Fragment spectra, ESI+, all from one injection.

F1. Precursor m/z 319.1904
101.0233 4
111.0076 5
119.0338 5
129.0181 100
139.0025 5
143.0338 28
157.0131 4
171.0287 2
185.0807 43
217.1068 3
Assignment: The ion is C19H27O4+. (p = 0.97). RT 9.8 min.
Fragment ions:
  101.0233 C4H5O3+
  111.0076 C5H3O3+
  119.0338 C4H7O4+
  129.0181 C5H5O4+ (loss of C14H22)
  143.0338 C6H7O4+ (loss of C13H20)
  185.0807 C9H13O4+ (loss of C10H14)

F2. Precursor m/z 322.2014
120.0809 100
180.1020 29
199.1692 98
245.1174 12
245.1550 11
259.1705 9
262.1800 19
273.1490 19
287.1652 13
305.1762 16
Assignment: The ion is C18H28NO4+. (p = 0.96). RT 9.8 min.
Fragment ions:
  120.0809 C8H10N+
  180.1020 C10H14NO2+ (loss of C8H14O2)
  199.1692 C12H23O2+ (loss of C6H5NO2)
  245.1174 C15H17O3+ (loss of C3H11NO)
  262.1800 C16H24NO2+ (loss of C2H4O2)
  273.1490 C17H21O3+ (loss of CH7NO)
  287.1652 C18H23O3+ (loss of H2O + NH3)

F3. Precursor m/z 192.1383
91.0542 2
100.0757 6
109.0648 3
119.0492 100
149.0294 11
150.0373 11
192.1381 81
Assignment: The ion is C12H18NO+. Likely class: Benzene and substituted derivatives. May be an in-source fragment. (p = 1.00). RT 10.1 min.
Fragment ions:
  100.0757 C5H10NO+ (loss of C7H8)
  119.0492 C8H7O+ (loss of C4H11N)
  192.1381 C12H18NO+ (precursor)

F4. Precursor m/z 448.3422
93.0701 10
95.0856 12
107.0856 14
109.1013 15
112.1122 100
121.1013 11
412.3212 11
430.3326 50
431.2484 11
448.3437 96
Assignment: The ion is C27H46NO4+. (p = 0.98). RT 9.9 min.
Fragment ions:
  93.0701 C7H9+
  95.0856 C7H11+
  107.0856 C8H11+
  109.1013 C8H13+
  112.1122 C7H14N+
  121.1013 C9H13+
  412.3212 C27H42NO2+ (loss of 2 H2O)
  430.3326 C27H44NO3+ (loss of H2O)
  448.3437 C27H46NO4+ (precursor)

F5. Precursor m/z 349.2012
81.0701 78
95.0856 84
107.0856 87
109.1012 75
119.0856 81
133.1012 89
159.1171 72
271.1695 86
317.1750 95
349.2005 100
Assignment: The ion is C20H29O5+. (p = 1.00). RT 9.8 min.
Fragment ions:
  81.0701 C6H9+
  95.0856 C7H11+
  107.0856 C8H11+
  109.1012 C8H13+
  119.0856 C9H11+
  133.1012 C10H13+
  159.1171 C12H15+ (loss of C8H14O5)
  271.1695 C18H23O2+ (loss of C2H6O3)
  317.1750 C19H25O4+ (loss of CH4O)
  349.2005 C20H29O5+ (precursor)

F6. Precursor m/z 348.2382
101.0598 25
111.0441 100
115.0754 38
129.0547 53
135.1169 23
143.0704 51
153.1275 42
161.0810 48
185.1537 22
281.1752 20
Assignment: C17H34NO6+; most likely C17H30O6 as [M+NH4]+. No structure assigned. Likely class: Fatty Acyls. (p = 1.00). RT 9.8 min.
Fragment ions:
  101.0598 C5H9O2+
  111.0441 C6H7O2+
  115.0754 C6H11O2+
  129.0547 C6H9O3+
  135.1169 C10H15+
  143.0704 C7H11O3+
  153.1275 C10H17O+ (loss of C7H17NO5)
  161.0810 C7H13O4+ (loss of C10H21NO2)
  185.1537 C11H21O2+ (loss of C6H13NO4)
  281.1752 C16H25O4+ (loss of CH9NO2)

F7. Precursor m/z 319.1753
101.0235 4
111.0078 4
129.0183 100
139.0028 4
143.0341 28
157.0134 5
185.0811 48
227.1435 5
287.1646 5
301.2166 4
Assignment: C15H27O7+; most likely C15H26O7 as [M+H]+. No structure assigned. (p = 0.96). RT 9.9 min.
Ranked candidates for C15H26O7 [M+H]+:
  CCCCOC(=O)CC(O)(CC(=O)OCCCC)C(=O)OC (in silico), p=12%
  CCCCOC(=O)CC(O)(CC(=O)OC)C(=O)OCCCC (in silico), p=7%
  CCCCOC(CC(=O)OC)(CC(=O)OCCC)C(=O)OC, p=3%
  not listed, p=78%
Fragment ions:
  111.0078 C5H3O3+
  129.0183 C5H5O4+ (loss of C10H22O3)
  143.0341 C6H7O4+ (loss of C9H20O3)
  157.0134 C6H5O5+ (loss of C9H22O2)
  185.0811 C9H13O4+ (loss of C6H14O3)

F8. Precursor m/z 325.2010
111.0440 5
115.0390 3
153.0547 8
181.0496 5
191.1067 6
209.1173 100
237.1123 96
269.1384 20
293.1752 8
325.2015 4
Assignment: Ion formula probably C18H29O5+. (p = 0.84). RT 10.2 min.
Fragment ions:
  111.0440 C6H7O2+
  153.0547 C8H9O3+ (loss of C10H20O2)
  181.0496 C9H9O4+ (loss of C9H20O)
  191.1067 C12H15O2+ (loss of C6H14O3)
  209.1173 C12H17O3+ (loss of C6H12O2)
  237.1123 C13H17O4+ (loss of C5H12O)
  269.1384 C14H21O5+ (loss of C4H8)
  293.1752 C17H25O4+ (loss of CH4O)
  325.2015 C18H29O5+ (precursor)

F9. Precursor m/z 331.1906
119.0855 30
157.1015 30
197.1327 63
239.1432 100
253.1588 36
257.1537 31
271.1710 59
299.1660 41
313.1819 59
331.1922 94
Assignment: The ion is C20H27O4+. (p = 1.00). RT 9.9 min.
Fragment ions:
  119.0855 C9H11+
  157.1015 C12H13+ (loss of C8H14O4)
  197.1327 C15H17+ (loss of C5H10O4)
  239.1432 C17H19O+ (loss of C3H8O3)
  253.1588 C18H21O+ (loss of C2H6O3)
  257.1537 C17H21O2+ (loss of C3H6O2)
  331.1922 C20H27O4+ (precursor)

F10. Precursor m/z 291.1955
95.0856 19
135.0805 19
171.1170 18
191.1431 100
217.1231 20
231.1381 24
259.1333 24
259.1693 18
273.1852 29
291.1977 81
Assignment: No annotation. RT 10.0 min.

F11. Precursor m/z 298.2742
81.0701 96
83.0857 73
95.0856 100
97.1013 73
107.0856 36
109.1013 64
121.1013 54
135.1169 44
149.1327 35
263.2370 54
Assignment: The ion is C18H36NO2+. Likely class: Fatty Acyls. (p = 1.00). RT 10.0 min.
Fragment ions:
  81.0701 C6H9+
  83.0857 C6H11+
  95.0856 C7H11+
  97.1013 C7H13+
  107.0856 C8H11+ (loss of C10H25NO2)
  109.1013 C8H13+ (loss of C10H23NO2)
  121.1013 C9H13+ (loss of C9H23NO2)
  135.1169 C10H15+ (loss of C8H21NO2)
  149.1327 C11H17+ (loss of C7H19NO2)
  263.2370 C18H31O+ (loss of H2O + NH3)

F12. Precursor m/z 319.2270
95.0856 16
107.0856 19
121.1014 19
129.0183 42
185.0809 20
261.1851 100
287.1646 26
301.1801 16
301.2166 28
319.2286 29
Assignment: The ion is C20H31O3+. (p = 1.00). RT 10.0 min.
Fragment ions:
  95.0856 C7H11+
  107.0856 C8H11+
  121.1014 C9H13+ (loss of C11H18O3)
  261.1851 C17H25O2+ (loss of C3H6O)
  301.2166 C20H29O2+ (loss of H2O)
  319.2286 C20H31O3+ (precursor)

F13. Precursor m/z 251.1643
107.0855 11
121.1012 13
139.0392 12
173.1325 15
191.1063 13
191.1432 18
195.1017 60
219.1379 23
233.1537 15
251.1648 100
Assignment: C15H23O3+; most likely C15H22O3 as [M+H]+. No structure assigned. (p = 0.94). RT 9.8 min.
Fragment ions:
  107.0855 C8H11+ (loss of C7H12O3)
  121.1012 C9H13+ (loss of C6H10O3)
  139.0392 C7H7O3+ (loss of C8H16)
  173.1325 C13H17+ (loss of C2H6O3)
  191.1063 C12H15O2+ (loss of C3H8O)
  191.1432 C13H19O+ (loss of C2H4O2)
  195.1017 C11H15O3+ (loss of C4H8)
  219.1379 C14H19O2+ (loss of CH4O)
  233.1537 C15H21O2+ (loss of H2O)
  251.1648 C15H23O3+ (precursor)

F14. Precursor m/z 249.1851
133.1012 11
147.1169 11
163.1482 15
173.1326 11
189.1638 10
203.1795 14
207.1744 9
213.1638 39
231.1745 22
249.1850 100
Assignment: The ion is C16H25O2+. (p = 1.00). RT 10.0 min.
Fragment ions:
  133.1012 C10H13+ (loss of C6H12O2)
  147.1169 C11H15+ (loss of C5H10O2)
  163.1482 C12H19+ (loss of C4H6O2)
  173.1326 C13H17+ (loss of C3H8O2)
  189.1638 C14H21+ (loss of C2H4O2)
  203.1795 C15H23+ (loss of CH2O2)
  207.1744 C14H23O+ (loss of C2H2O)
  213.1638 C16H21+ (loss of 2 H2O)
  231.1745 C16H23O+ (loss of H2O)
  249.1850 C16H25O2+ (precursor)

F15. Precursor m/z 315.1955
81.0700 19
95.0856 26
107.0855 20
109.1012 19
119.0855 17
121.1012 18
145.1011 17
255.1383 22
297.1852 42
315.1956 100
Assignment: The ion is C20H27O3+. (p = 1.00). RT 10.1 min.
Fragment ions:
  81.0700 C6H9+
  95.0856 C7H11+
  107.0855 C8H11+
  109.1012 C8H13+
  119.0855 C9H11+ (loss of C11H16O3)
  121.1012 C9H13+ (loss of C11H14O3)
  145.1011 C11H13+ (loss of C9H14O3)
  255.1383 C17H19O2+ (loss of C3H8O)
  297.1852 C20H25O2+ (loss of H2O)
  315.1956 C20H27O3+ (precursor)

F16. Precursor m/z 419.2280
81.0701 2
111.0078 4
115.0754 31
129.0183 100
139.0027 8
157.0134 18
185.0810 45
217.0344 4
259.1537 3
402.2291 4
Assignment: C20H35O9+; most likely C20H34O9 as [M+H]+. No structure assigned. Likely class: Carboxylic acids and derivatives. (p = 0.98). RT 10.0 min.
Ranked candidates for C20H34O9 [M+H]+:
  CCCCOC(=O)COC(=O)CC(O)(CC(=O)OCCCC)C(=O)OCCCC, p=9%
  CCCCOC(=O)COC(=O)C(O)(CC(=O)OCCCC)CC(=O)OCCCC, p=7%
  not listed, p=84%
Fragment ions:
  115.0754 C6H11O2+
  129.0183 C5H5O4+
  157.0134 C6H5O5+
  185.0810 C9H13O4+

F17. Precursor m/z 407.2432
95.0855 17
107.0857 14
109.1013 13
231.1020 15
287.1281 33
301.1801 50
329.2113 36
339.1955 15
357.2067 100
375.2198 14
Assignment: C23H35O6+; most likely C23H34O6 as [M+H]+. No structure assigned. (p = 0.90). RT 10.0 min.
Fragment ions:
  95.0855 C7H11+
  107.0857 C8H11+
  109.1013 C8H13+
  231.1020 C14H15O3+ (loss of C9H20O3)
  301.1801 C19H25O3+ (loss of C4H10O3)
  329.2113 C21H29O3+ (loss of C2H6O3)
  339.1955 C22H27O3+ (loss of CH8O3)
  357.2067 C22H29O4+ (loss of CH6O2)

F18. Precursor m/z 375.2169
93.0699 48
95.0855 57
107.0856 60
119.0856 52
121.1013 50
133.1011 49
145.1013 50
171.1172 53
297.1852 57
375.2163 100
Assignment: The ion is C22H31O5+. (p = 1.00). RT 9.9 min.
Fragment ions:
  93.0699 C7H9+
  95.0855 C7H11+
  107.0856 C8H11+
  119.0856 C9H11+
  121.1013 C9H13+
  133.1011 C10H13+
  145.1013 C11H13+
  171.1172 C13H15+
  297.1852 C20H25O2+ (loss of C2H6O3)
  375.2163 C22H31O5+ (precursor)

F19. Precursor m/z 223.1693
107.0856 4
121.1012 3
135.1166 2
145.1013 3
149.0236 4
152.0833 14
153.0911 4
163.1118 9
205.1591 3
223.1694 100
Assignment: C14H23O2+; most likely C14H22O2 as [M+H]+. No structure assigned. (p = 0.96). RT 10.1 min.
Fragment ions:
  107.0856 C8H11+ (loss of C6H12O2)
  121.1012 C9H13+ (loss of C5H10O2)
  135.1166 C10H15+ (loss of C4H8O2)
  145.1013 C11H13+ (loss of C3H10O2)
  152.0833 C9H12O2+•
  153.0911 C9H13O2+ (loss of C5H10)
  163.1118 C11H15O+ (loss of C3H8O)
  205.1591 C14H21O+ (loss of H2O)
  223.1694 C14H23O2+ (precursor)

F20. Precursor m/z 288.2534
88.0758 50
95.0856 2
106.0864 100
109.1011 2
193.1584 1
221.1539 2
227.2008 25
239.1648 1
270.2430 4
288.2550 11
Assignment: [M+H]+ of C16H33NO3: Lauryl diethanolamide, CCCCCCCCCCCC(=O)N(CCO)CCO, or an isomer much like it. Likely class: Fatty Acyls. (p = 0.99). RT 9.8 min.
Ranked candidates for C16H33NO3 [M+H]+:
  Lauryl diethanolamide, CCCCCCCCCCCC(=O)N(CCO)CCO, p=10%
  not listed, p=90%
Fragment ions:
  88.0758 C4H10NO+
  106.0864 C4H12NO2+ (loss of C12H22O)
  227.2008 C14H27O2+ (loss of C2H7NO)
  288.2550 C16H34NO3+ (precursor)

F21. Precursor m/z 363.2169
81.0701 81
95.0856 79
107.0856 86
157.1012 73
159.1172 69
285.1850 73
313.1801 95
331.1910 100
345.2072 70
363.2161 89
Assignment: The ion is C21H31O5+. (p = 1.00). RT 9.9 min.
Ranked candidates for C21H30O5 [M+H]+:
  COC1C=C(CCC2(C)C(C)CCC3(C)C(C(=O)O)=CCCC32)C(=O)O1, p=6%
  COC1CC2C3(C)CCC(OC3=O)C2(C)C23CCC(C(C)C)(C=C12)OO3, p=4%
  not listed, p=90%
Fragment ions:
  81.0701 C6H9+
  95.0856 C7H11+
  107.0856 C8H11+
  157.1012 C12H13+
  159.1172 C12H15+
  285.1850 C19H25O2+ (loss of C2H6O3)
  313.1801 C20H25O3+ (loss of CH6O2)
  331.1910 C20H27O4+ (loss of CH4O)
  345.2072 C21H29O4+ (loss of H2O)
  363.2161 C21H31O5+ (precursor)

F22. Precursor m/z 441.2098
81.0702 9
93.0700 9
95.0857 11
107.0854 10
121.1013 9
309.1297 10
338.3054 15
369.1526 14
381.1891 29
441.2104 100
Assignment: C20H34NaO9+; most likely C20H34O9 as [M+Na]+. No structure assigned. (p = 0.92). RT 10.1 min.
Fragment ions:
  81.0702 C6H9+
  93.0700 C7H9+
  95.0857 C7H11+
  107.0854 C8H11+
  121.1013 C9H13+
  369.1526 C16H26NaO8+ (loss of C4H8O)
  381.1891 C18H30NaO7+ (loss of C2H4O2)
  441.2104 C20H34NaO9+ (precursor)

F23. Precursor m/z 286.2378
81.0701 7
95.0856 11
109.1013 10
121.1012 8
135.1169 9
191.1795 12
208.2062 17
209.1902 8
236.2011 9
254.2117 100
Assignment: C16H32NO3+; most likely C16H31NO3 as [M+H]+. No structure assigned. (p = 0.99). RT 10.0 min.
Fragment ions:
  81.0701 C6H9+
  95.0856 C7H11+ (loss of C9H21NO3)
  109.1013 C8H13+ (loss of C8H19NO3)
  121.1012 C9H13+ (loss of C7H19NO3)
  135.1169 C10H15+ (loss of C6H17NO3)
  191.1795 C14H23+ (loss of C2H9NO3)
  208.2062 C14H26N+ (loss of C2H6O3)
  209.1902 C14H25O+ (loss of C2H7NO2)
  236.2011 C15H26NO+ (loss of CH6O2)
  254.2117 C15H28NO2+ (loss of CH4O)

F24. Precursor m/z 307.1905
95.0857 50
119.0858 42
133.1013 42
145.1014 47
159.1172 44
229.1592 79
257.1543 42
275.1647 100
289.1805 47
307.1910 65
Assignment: The ion is C18H27O4+. (p = 1.00). RT 9.9 min.
Fragment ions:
  95.0857 C7H11+
  119.0858 C9H11+ (loss of C9H16O4)
  133.1013 C10H13+ (loss of C8H14O4)
  145.1014 C11H13+ (loss of C7H14O4)
  159.1172 C12H15+ (loss of C6H12O4)
  229.1592 C16H21O+ (loss of C2H6O3)
  257.1543 C17H21O2+ (loss of CH6O2)
  275.1647 C17H23O3+ (loss of CH4O)
  289.1805 C18H25O3+ (loss of H2O)
  307.1910 C18H27O4+ (precursor)

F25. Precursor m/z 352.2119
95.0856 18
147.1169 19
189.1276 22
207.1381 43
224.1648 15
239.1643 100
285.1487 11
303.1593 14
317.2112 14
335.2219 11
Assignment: C19H30NO5+; most likely C19H26O5 as [M+NH4]+. No structure assigned. (p = 0.98). RT 10.0 min.
Fragment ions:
  95.0856 C7H11+
  147.1169 C11H15+
  189.1276 C13H17O+ (loss of C6H13NO4)
  207.1381 C13H19O2+ (loss of C6H11NO3)
  224.1648 C13H22NO2+ (loss of C6H8O3)
  239.1643 C14H23O3+ (loss of C5H7NO2)
  285.1487 C18H21O3+ (loss of CH9NO2)
  303.1593 C18H23O4+ (loss of CH7NO)

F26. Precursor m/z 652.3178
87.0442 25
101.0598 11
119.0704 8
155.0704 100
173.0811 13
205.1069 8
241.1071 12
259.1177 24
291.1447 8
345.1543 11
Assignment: C29H50NO15+; most likely C29H46O15 as [M+NH4]+. No structure assigned. Likely class: Carboxylic acids and derivatives. (p = 0.91). RT 9.7 min.
Ranked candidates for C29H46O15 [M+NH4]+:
  COC(=O)CC(C)OC(=O)CC(C)OC(=O)CC(C)OC(=O)CC(C)OC(=O)CC(C)OC(=O)CC(C)OC(=O)CC(C)O (in silico), p=15%
  not listed, p=85%
Fragment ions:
  87.0442 C4H7O2+
  101.0598 C5H9O2+
  119.0704 C5H11O3+
  155.0704 C8H11O3+
  173.0811 C8H13O4+
  205.1069 C9H17O5+
  241.1071 C12H17O5+
  259.1177 C12H19O6+
  291.1447 C13H23O7+
  345.1543 C16H25O8+

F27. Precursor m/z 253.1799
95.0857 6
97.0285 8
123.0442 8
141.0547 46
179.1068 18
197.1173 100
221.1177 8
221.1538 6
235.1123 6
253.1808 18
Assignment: The ion is C15H25O3+. (p = 1.00). RT 10.0 min.
Fragment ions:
  95.0857 C7H11+ (loss of C8H14O3)
  97.0285 C5H5O2+ (loss of C10H20O)
  123.0442 C7H7O2+ (loss of C8H18O)
  141.0547 C7H9O3+ (loss of C8H16)
  179.1068 C11H15O2+ (loss of C4H10O)
  197.1173 C11H17O3+ (loss of C4H8)
  221.1538 C14H21O2+ (loss of CH4O)
  253.1808 C15H25O3+ (precursor)

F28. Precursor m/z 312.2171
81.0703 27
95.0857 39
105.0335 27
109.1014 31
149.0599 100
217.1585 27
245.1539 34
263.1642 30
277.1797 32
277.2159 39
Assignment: C17H30NO4+; most likely C17H26O4 as [M+NH4]+. No structure assigned. (p = 0.92). RT 10.1 min.
Fragment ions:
  81.0703 C6H9+
  95.0857 C7H11+
  105.0335 C7H5O+
  109.1014 C8H13+
  149.0599 C9H9O2+ (loss of C8H21NO2)
  217.1585 C15H21O+ (loss of C2H9NO3)
  245.1539 C16H21O2+ (loss of CH9NO2)
  263.1642 C16H23O3+ (loss of CH7NO)
  277.1797 C17H25O3+ (loss of H2O + NH3)

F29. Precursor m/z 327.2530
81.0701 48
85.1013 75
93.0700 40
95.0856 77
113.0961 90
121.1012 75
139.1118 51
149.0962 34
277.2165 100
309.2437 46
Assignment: C19H35O4+; most likely C19H34O4 as [M+H]+. No structure assigned. (p = 0.94). RT 10.2 min.
Fragment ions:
  81.0701 C6H9+
  85.1013 C6H13+
  93.0700 C7H9+
  95.0856 C7H11+
  113.0961 C7H13O+
  121.1012 C9H13+
  139.1118 C9H15O+ (loss of C10H20O3)
  149.0962 C10H13O+ (loss of C9H22O3)
  277.2165 C18H29O2+ (loss of CH6O2)
  309.2437 C19H33O3+ (loss of H2O)

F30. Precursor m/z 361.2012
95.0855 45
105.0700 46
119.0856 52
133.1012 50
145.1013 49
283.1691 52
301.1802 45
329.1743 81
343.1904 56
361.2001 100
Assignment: The ion is C21H29O5+. (p = 1.00). RT 9.8 min.
Fragment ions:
  95.0855 C7H11+
  105.0700 C8H9+
  119.0856 C9H11+
  133.1012 C10H13+
  145.1013 C11H13+
  283.1691 C19H23O2+ (loss of C2H6O3)
  301.1802 C19H25O3+ (loss of C2H4O2)
  329.1743 C20H25O4+ (loss of CH4O)
  343.1904 C21H27O4+ (loss of H2O)
  361.2001 C21H29O5+ (precursor)

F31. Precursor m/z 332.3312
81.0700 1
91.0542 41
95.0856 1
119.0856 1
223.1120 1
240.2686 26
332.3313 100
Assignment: The ion is C23H42N+. Likely class: Benzene and substituted derivatives. (p = 1.00). RT 10.2 min.
Fragment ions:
  91.0542 C7H7+
  240.2686 C16H34N+ (loss of C7H8)
  332.3313 C23H42N+ (precursor)

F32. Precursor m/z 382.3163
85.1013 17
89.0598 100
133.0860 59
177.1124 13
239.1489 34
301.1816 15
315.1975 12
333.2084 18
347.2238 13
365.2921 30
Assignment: C19H44NO6+; most likely C19H40O6 as [M+NH4]+. No structure assigned. Likely class: Organooxygen compounds. (p = 0.94). RT 10.1 min.
Ranked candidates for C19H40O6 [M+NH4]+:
  3,6,9,12,15-Pentaoxatetracosan-1-ol, CCCCCCCCCOCCOCCOCCOCCOCCO, p=17%
  not listed, p=83%
Fragment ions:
  85.1013 C6H13+
  89.0598 C4H9O2+
  133.0860 C6H13O3+
  177.1124 C8H17O4+
  239.1489 C10H23O6+ (loss of C9H21N)

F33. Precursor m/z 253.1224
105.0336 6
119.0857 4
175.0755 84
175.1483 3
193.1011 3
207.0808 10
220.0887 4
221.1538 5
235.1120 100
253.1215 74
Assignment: C17H17O2+; most likely C17H16O2 as [M+H]+. No structure assigned. (p = 0.98). RT 9.9 min.
Fragment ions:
  105.0336 C7H5O+ (loss of C10H12O)
  175.0755 C11H11O2+ (loss of C6H6)
  207.0808 C15H11O+ (loss of C2H6O)
  235.1120 C17H15O+ (loss of H2O)
  253.1215 C17H17O2+ (precursor)

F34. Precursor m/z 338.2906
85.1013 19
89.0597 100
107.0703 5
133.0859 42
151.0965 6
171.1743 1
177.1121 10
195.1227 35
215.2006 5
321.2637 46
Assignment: C17H40NO5+; most likely C17H36O5 as [M+NH4]+. No structure assigned. Likely class: Organooxygen compounds. (p = 1.00). RT 10.1 min.
Ranked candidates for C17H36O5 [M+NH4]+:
  2-[2-[2-(2-nonoxyethoxy)ethoxy]ethoxy]ethanol, CCCCCCCCCOCCOCCOCCOCCO, p=34%
  2-[2-[2-[2-(7-methyloctoxy)ethoxy]ethoxy]ethoxy]ethanol, CC(C)CCCCCCOCCOCCOCCOCCO, p=6%
  not listed, p=60%
Fragment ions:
  85.1013 C6H13+
  107.0703 C4H11O3+
  151.0965 C6H15O4+ (loss of C11H25NO)
  195.1227 C8H19O5+ (loss of C9H21N)
  321.2637 C17H37O5+ (loss of NH3)

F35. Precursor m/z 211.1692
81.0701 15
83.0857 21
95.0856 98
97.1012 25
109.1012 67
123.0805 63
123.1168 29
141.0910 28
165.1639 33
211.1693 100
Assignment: C13H23O2+; most likely C13H22O2 as [M+H]+. No structure assigned. (p = 0.99). RT 10.2 min.
Fragment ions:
  81.0701 C6H9+ (loss of C7H14O2)
  83.0857 C6H11+ (loss of C7H12O2)
  95.0856 C7H11+ (loss of C6H12O2)
  97.1012 C7H13+ (loss of C6H10O2)
  109.1012 C8H13+ (loss of C5H10O2)
  123.0805 C8H11O+ (loss of C5H12O)
  123.1168 C9H15+ (loss of C4H8O2)
  141.0910 C8H13O2+ (loss of C5H10)
  165.1639 C12H21+ (loss of CH2O2)
  211.1693 C13H23O2+ (precursor)

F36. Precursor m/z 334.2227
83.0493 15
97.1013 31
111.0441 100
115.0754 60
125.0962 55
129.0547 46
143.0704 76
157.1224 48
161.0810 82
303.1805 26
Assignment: C16H32NO6+; most likely C16H28O6 as [M+NH4]+. No structure assigned. Likely class: Fatty Acyls. (p = 1.00). RT 10.0 min.
Fragment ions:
  83.0493 C5H7O+
  97.1013 C7H13+
  111.0441 C6H7O2+
  115.0754 C6H11O2+
  125.0962 C8H13O+
  129.0547 C6H9O3+
  143.0704 C7H11O3+ (loss of C9H21NO3)
  157.1224 C9H17O2+ (loss of C7H15NO4)
  161.0810 C7H13O4+ (loss of C9H19NO2)
  303.1805 C15H27O6+ (loss of CH5N)

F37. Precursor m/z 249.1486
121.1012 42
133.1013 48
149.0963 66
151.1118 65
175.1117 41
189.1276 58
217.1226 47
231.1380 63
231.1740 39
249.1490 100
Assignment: The ion is C15H21O3+. (p = 0.99). RT 9.9 min.
Fragment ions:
  121.1012 C9H13+ (loss of C6H8O3)
  133.1013 C10H13+ (loss of C5H8O3)
  149.0963 C10H13O+ (loss of C5H8O2)
  151.1118 C10H15O+ (loss of C5H6O2)
  175.1117 C12H15O+ (loss of C3H6O2)
  189.1276 C13H17O+ (loss of C2H4O2)
  217.1226 C14H17O2+ (loss of CH4O)
  231.1380 C15H19O2+ (loss of H2O)
  249.1490 C15H21O3+ (precursor)

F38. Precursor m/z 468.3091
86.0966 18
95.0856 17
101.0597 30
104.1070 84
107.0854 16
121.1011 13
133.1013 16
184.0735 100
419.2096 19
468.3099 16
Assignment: lysophosphatidylcholine; LPC 14:0; C22H46NO7P; [M+H]+. Branching and the place of the chain on the backbone are not determined. RT 9.8 min.
Fragment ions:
  86.0966 C5H12N+
  95.0856 C7H11+
  101.0597 C5H9O2+
  104.1070 C5H14NO+
  107.0854 C8H11+
  121.1011 C9H13+
  133.1013 C10H13+
  184.0735 C5H15NO4P+
  468.3099 C22H47NO7P+ (precursor)

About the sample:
Source given for the study: environmental samples
Instrument: Q Exactive
Study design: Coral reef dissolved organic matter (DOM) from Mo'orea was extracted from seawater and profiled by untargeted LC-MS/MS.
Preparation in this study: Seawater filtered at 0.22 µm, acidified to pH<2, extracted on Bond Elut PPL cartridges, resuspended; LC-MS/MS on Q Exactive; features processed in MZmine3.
Setting: coral reef, Mo'orea
Material: seawater DOM (PPL extract)
Method: Q Exactive LC-MS/MS, PPL extract
Project: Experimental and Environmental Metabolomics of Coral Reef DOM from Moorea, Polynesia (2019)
